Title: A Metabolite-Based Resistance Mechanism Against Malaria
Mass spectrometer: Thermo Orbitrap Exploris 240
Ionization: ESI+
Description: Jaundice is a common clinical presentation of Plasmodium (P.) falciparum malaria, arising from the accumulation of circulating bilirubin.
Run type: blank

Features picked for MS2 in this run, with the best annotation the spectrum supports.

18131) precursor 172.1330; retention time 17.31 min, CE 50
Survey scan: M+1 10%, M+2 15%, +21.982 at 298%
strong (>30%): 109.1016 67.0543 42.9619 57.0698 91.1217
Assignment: Composition C9H18NO2+; not identified further.
Peak assignments: 109.1016 = C8H13+ (loss of CH5NO2); 67.0543 = C5H7+; 57.0698 = C4H9+

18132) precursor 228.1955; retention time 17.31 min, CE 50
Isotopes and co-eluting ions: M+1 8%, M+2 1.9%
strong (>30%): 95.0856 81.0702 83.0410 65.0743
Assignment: Composition C13H26NO2+; not identified further.
Peak assignments: 95.0856 = C7H11+; 81.0702 = C6H9+

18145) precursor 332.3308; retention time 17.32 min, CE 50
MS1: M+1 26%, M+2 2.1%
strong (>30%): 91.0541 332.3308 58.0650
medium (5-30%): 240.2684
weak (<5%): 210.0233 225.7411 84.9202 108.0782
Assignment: Composition C23H42N+; not identified further. Class: Benzene and substituted derivatives.
Peak assignments: 332.3308 = C23H42N+ precursor; 240.2684 = C16H34N+ (loss of C7H8); 91.0541 = C7H7+; 58.0650 = C3H8N+

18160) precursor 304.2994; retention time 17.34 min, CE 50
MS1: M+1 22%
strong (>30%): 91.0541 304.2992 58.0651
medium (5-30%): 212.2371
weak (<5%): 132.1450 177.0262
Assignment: Composition C21H38N+; not identified further.
Peak assignments: 304.2992 = C21H38N+ precursor; 212.2371 = C14H30N+ (loss of C7H8); 91.0541 = C7H7+; 58.0651 = C3H8N+

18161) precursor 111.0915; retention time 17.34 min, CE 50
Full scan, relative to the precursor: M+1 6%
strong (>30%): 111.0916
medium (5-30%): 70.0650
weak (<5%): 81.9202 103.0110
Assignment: Composition C6H11N2+; not identified further.
Peak assignments: 111.0916 = C6H11N2+ precursor; 70.0650 = C4H8N+ (loss of C2H3N)

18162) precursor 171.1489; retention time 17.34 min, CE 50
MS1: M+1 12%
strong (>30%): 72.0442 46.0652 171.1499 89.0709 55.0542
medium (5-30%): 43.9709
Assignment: Likely formula C9H18N2O ([M+H]+, ion C9H19N2O+). Class: Organic carbonic acids and derivatives.
Peak assignments: 171.1499 = C9H19N2O+ precursor; 89.0709 = C3H9N2O+ (loss of C6H10); 72.0442 = C3H6NO+ (loss of C6H13N); 55.0542 = C4H7+; 46.0652 = C2H8N+
Structure candidates for C9H18N2O [M+H]+, most likely first: 3-Cyclohexyl-1,1-dimethylurea, CN(C)C(=O)NC1CCCCC1: 0.31; something else: 0.69

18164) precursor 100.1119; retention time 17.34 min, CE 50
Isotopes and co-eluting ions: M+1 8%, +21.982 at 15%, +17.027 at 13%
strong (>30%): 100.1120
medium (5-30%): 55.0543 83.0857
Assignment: Composition C6H14N+; not identified further.
Peak assignments: 100.1120 = C6H14N+ precursor; 83.0857 = C6H11+ (loss of NH3); 55.0543 = C4H7+ (loss of C2H7N)

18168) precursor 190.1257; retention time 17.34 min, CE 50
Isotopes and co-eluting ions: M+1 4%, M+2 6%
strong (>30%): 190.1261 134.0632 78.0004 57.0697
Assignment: Likely formula C9H19NOS ([M+H]+, ion C9H20NOS+).
Peak assignments: 190.1261 = C9H20NOS+ precursor; 134.0632 = C5H12NOS+ (loss of C4H8); 78.0004 = CH4NOS+; 57.0697 = C4H9+

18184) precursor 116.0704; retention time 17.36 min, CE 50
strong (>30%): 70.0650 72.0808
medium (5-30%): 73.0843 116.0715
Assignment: [M+H]+ of C5H9NO2: Proline, O=C(O)C1CCCN1.
Peak assignments: 116.0715 = C5H10NO2+ precursor; 72.0808 = C4H10N+ (loss of CO2); 70.0650 = C4H8N+ pyrrolinium (proline/pyrrolidine immonium)
Structure candidates for C5H9NO2 [M+H]+, most likely first: Proline, O=C(O)C1CCCN1: 0.94; something else: 0.06

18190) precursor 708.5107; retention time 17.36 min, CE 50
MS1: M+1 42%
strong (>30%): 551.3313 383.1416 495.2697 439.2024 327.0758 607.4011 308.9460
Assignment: Unknown.

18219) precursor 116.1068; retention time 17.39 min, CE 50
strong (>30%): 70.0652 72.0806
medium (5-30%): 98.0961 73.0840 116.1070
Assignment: Composition C6H14NO+; not identified further.
Peak assignments: 116.1070 = C6H14NO+ precursor; 98.0961 = C6H12N+ (loss of H2O); 72.0806 = C4H10N+ (loss of C2H4O); 70.0652 = C4H8N+ (loss of C2H6O)

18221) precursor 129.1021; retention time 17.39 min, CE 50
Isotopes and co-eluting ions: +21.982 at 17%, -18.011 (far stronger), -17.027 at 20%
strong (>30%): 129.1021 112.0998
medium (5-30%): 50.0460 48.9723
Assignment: Composition C6H13N2O+; not identified further.

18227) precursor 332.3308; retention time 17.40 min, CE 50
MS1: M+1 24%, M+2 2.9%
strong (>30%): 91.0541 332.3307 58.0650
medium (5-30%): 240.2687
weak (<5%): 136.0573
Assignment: Benzyl-dimethyl-tetradecylammonium, CCCCCCCCCCCCCC[N+](C)(C)Cc1ccccc1 or a close isomer (C23H42N, [M]+). Class: Benzene and substituted derivatives.
Peak assignments: 332.3307 = C23H42N+ precursor; 240.2687 = C16H34N+ (loss of C7H8); 91.0541 = C7H7+; 58.0650 = C3H8N+
Structure candidates for C23H42N [M]+, most likely first: Benzyl-dimethyl-tetradecylammonium, CCCCCCCCCCCCCC[N+](C)(C)Cc1ccccc1: 0.97; something else: 0.03

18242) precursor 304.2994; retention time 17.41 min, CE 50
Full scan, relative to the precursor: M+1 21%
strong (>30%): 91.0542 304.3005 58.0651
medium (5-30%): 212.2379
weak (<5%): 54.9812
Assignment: Benzododecinium, CCCCCCCCCCCC[N+](C)(C)Cc1ccccc1 or a close isomer (C21H38N, [M]+).
Peak assignments: 304.3005 = C21H38N+ precursor; 212.2379 = C14H30N+ (loss of C7H8); 91.0542 = C7H7+; 58.0651 = C3H8N+
Structure candidates for C21H38N [M]+, most likely first: Benzododecinium, CCCCCCCCCCCC[N+](C)(C)Cc1ccccc1: 0.97; something else: 0.03

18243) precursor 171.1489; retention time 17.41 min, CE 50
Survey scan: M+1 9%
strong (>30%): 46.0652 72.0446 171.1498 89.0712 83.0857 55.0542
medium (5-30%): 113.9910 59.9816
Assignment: [M+H]+ of C9H18N2O: 3-Cyclohexyl-1,1-dimethylurea, CN(C)C(=O)NC1CCCCC1. Class: Organic carbonic acids and derivatives.
Peak assignments: 171.1498 = C9H19N2O+ precursor; 89.0712 = C3H9N2O+ (loss of C6H10); 83.0857 = C6H11+ (piece *C1CCCCC1); 72.0446 = C3H6NO+ (loss of C6H13N); 55.0542 = C4H7+; 46.0652 = C2H8N+
Structure candidates for C9H18N2O [M+H]+, most likely first: 3-Cyclohexyl-1,1-dimethylurea, CN(C)C(=O)NC1CCCCC1: 0.92; something else: 0.08

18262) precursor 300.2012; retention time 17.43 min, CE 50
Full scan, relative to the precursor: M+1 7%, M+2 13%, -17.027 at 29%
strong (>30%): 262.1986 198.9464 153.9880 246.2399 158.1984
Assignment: Unknown.

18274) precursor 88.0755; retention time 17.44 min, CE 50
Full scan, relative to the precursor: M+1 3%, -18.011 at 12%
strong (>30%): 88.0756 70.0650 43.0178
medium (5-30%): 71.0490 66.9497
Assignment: Likely formula C4H9NO ([M+H]+, ion C4H10NO+).
Peak assignments: 88.0756 = C4H10NO+ precursor; 71.0490 = C4H7O+ (loss of NH3); 70.0650 = C4H8N+ (loss of H2O); 43.0178 = C2H3O+ (loss of C2H7N)
Structure candidates for C4H9NO [M+H]+, most likely first: 3-aminobutan-2-one, CC(=O)C(C)N: 0.12; 4-iminobutan-2-ol, CC(O)CC=N: 0.03; something else: 0.85

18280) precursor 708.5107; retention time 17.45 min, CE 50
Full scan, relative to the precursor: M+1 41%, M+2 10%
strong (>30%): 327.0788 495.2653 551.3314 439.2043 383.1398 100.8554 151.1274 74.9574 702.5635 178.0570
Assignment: Not annotated.

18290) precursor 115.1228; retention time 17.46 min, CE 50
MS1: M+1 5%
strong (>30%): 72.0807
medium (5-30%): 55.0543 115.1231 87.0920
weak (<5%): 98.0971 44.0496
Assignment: Likely formula C6H14N2 ([M+H]+, ion C6H15N2+).
Peak assignments: 115.1231 = C6H15N2+ precursor; 98.0971 = C6H12N+ (loss of NH3); 87.0920 = C4H11N2+ (loss of C2H4); 72.0807 = C4H10N+ (loss of C2H5N); 55.0543 = C4H7+ (loss of C2H8N2)
Structure candidates for C6H14N2 [M+H]+, most likely first: 2,4,5-trimethylimidazolidine, CC1NC(C)C(C)N1: 0.05; 2-methyl-1,3-diazepane, CC1NCCCCN1: 0.04; N'-ethenylbutane-1,4-diamine, C=CNCCCCN: 0.04; 2-(aziridin-1-yl)-2-methylpropan-1-amine, CC(C)(CN)N1CC1: 0.03; something else: 0.84

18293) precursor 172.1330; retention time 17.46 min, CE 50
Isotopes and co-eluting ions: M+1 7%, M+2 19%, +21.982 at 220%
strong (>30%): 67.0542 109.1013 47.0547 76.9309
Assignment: Composition C9H18NO2+; not identified further.
Peak assignments: 109.1013 = C8H13+ (loss of CH5NO2); 67.0542 = C5H7+

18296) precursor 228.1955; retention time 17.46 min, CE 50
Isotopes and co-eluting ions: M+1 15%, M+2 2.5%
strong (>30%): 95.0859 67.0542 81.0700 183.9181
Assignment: Composition C13H26NO2+; not identified further.
Peak assignments: 95.0859 = C7H11+; 81.0700 = C6H9+; 67.0542 = C5H7+

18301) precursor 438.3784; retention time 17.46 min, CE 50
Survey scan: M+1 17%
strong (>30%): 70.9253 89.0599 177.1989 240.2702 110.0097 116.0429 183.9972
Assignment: Unknown.

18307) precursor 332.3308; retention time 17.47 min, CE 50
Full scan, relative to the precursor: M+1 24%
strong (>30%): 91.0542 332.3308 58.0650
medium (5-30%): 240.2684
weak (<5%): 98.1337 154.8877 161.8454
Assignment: Composition C23H42N+; not identified further. Class: Benzene and substituted derivatives.
Peak assignments: 332.3308 = C23H42N+ precursor; 240.2684 = C16H34N+ (loss of C7H8); 91.0542 = C7H7+; 58.0650 = C3H8N+

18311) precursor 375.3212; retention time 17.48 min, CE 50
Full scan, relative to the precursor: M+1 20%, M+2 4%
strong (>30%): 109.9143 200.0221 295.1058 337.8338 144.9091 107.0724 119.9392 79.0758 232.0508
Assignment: Unassigned.

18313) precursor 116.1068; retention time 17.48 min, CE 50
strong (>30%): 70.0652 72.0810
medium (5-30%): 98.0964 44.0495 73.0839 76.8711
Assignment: Composition C6H14NO+; not identified further.
Peak assignments: 98.0964 = C6H12N+ (loss of H2O); 72.0810 = C4H10N+ (loss of C2H4O); 70.0652 = C4H8N+ (loss of C2H6O); 44.0495 = C2H6N+ (loss of C4H8O)

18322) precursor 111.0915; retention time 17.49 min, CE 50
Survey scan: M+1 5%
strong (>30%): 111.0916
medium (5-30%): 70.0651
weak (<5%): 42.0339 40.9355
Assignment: Composition C6H11N2+; not identified further.
Peak assignments: 111.0916 = C6H11N2+ precursor; 70.0651 = C4H8N+ (loss of C2H3N); 42.0339 = C2H4N+ (loss of C4H7N)

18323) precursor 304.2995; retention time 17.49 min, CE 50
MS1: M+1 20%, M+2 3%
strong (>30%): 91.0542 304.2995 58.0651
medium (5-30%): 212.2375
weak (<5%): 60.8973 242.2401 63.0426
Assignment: Composition C21H38N+; not identified further. Class: Benzene and substituted derivatives.
Peak assignments: 304.2995 = C21H38N+ precursor; 212.2375 = C14H30N+ (loss of C7H8); 91.0542 = C7H7+; 58.0651 = C3H8N+

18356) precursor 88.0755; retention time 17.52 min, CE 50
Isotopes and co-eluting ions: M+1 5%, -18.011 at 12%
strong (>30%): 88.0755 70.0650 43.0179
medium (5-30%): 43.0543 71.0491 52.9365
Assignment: Composition C4H10NO+; not identified further.
Peak assignments: 88.0755 = C4H10NO+ precursor; 71.0491 = C4H7O+ (loss of NH3); 70.0650 = C4H8N+ (loss of H2O); 43.0543 = C3H7+ (loss of CH3NO); 43.0179 = C2H3O+ (loss of C2H7N)

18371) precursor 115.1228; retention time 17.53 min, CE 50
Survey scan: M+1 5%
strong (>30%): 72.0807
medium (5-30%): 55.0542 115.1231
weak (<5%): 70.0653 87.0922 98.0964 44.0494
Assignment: Likely formula C6H14N2 ([M+H]+, ion C6H15N2+).
Peak assignments: 115.1231 = C6H15N2+ precursor; 72.0807 = C4H10N+ (loss of C2H5N); 70.0653 = C4H8N+ (loss of C2H7N); 55.0542 = C4H7+ (loss of C2H8N2)
Structure candidates for C6H14N2 [M+H]+, most likely first: 2,4,5-trimethylimidazolidine, CC1NC(C)C(C)N1: 0.05; 2-methyl-1,3-diazepane, CC1NCCCCN1: 0.04; N'-ethenylbutane-1,4-diamine, C=CNCCCCN: 0.04; 2-(aziridin-1-yl)-2-methylpropan-1-amine, CC(C)(CN)N1CC1: 0.03; something else: 0.84

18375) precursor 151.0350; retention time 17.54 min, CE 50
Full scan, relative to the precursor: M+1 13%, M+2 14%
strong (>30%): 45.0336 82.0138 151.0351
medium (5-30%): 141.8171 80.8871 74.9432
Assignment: Unknown.

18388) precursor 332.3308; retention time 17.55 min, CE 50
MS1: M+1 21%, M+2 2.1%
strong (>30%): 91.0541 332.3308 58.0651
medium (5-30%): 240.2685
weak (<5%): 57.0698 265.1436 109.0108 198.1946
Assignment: Composition C23H42N+; not identified further.
Peak assignments: 332.3308 = C23H42N+ precursor; 240.2685 = C16H34N+ (loss of C7H8); 91.0541 = C7H7+; 58.0651 = C3H8N+

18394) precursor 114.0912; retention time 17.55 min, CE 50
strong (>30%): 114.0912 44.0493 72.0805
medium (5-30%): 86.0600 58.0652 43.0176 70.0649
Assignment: Composition C6H12NO+; not identified further.
Peak assignments: 114.0912 = C6H12NO+ precursor; 86.0600 = C4H8NO+ (loss of C2H4); 72.0805 = C4H10N+ (loss of C2H2O); 70.0649 = C4H8N+ (loss of C2H4O); 58.0652 = C3H8N+ (loss of C3H4O); 44.0493 = C2H6N+ (loss of C4H6O); 43.0176 = C2H3O+ (loss of C4H9N)

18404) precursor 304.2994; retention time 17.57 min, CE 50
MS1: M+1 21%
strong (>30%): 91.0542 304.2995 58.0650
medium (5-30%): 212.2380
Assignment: Benzododecinium, CCCCCCCCCCCC[N+](C)(C)Cc1ccccc1 or a close isomer (C21H38N, [M]+). Class: Benzene and substituted derivatives.
Peak assignments: 304.2995 = C21H38N+ precursor; 212.2380 = C14H30N+ (loss of C7H8); 91.0542 = C7H7+; 58.0650 = C3H8N+
Structure candidates for C21H38N [M]+, most likely first: Benzododecinium, CCCCCCCCCCCC[N+](C)(C)Cc1ccccc1: 0.97; something else: 0.03

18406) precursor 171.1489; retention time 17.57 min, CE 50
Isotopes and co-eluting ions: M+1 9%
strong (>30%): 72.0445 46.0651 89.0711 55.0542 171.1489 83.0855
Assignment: [M+H]+ of C9H18N2O: 3-Cyclohexyl-1,1-dimethylurea, CN(C)C(=O)NC1CCCCC1. Class: Organic carbonic acids and derivatives.
Peak assignments: 171.1489 = C9H19N2O+ precursor; 89.0711 = C3H9N2O+ (loss of C6H10); 83.0855 = C6H11+ (piece *C1CCCCC1); 72.0445 = C3H6NO+ (loss of C6H13N); 55.0542 = C4H7+; 46.0651 = C2H8N+
Structure candidates for C9H18N2O [M+H]+, most likely first: 3-Cyclohexyl-1,1-dimethylurea, CN(C)C(=O)NC1CCCCC1: 0.92; something else: 0.08

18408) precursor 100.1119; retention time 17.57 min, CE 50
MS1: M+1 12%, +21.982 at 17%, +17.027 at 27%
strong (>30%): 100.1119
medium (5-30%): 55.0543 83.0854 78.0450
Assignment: Composition C6H14N+; not identified further.
Peak assignments: 100.1119 = C6H14N+ precursor; 83.0854 = C6H11+ (loss of NH3); 55.0543 = C4H7+ (loss of C2H7N)

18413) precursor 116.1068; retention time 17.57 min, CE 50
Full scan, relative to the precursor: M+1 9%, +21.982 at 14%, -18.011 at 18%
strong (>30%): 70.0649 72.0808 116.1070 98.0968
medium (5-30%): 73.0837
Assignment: Composition C6H14NO+; not identified further.
Peak assignments: 116.1070 = C6H14NO+ precursor; 98.0968 = C6H12N+ (loss of H2O); 72.0808 = C4H10N+ (loss of C2H4O); 70.0649 = C4H8N+ (loss of C2H6O)

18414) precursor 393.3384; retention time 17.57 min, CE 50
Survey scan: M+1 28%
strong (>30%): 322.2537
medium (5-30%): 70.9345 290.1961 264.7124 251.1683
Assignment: No annotation.

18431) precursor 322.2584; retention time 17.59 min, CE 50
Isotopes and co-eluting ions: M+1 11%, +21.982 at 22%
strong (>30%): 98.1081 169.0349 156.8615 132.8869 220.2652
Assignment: No annotation.
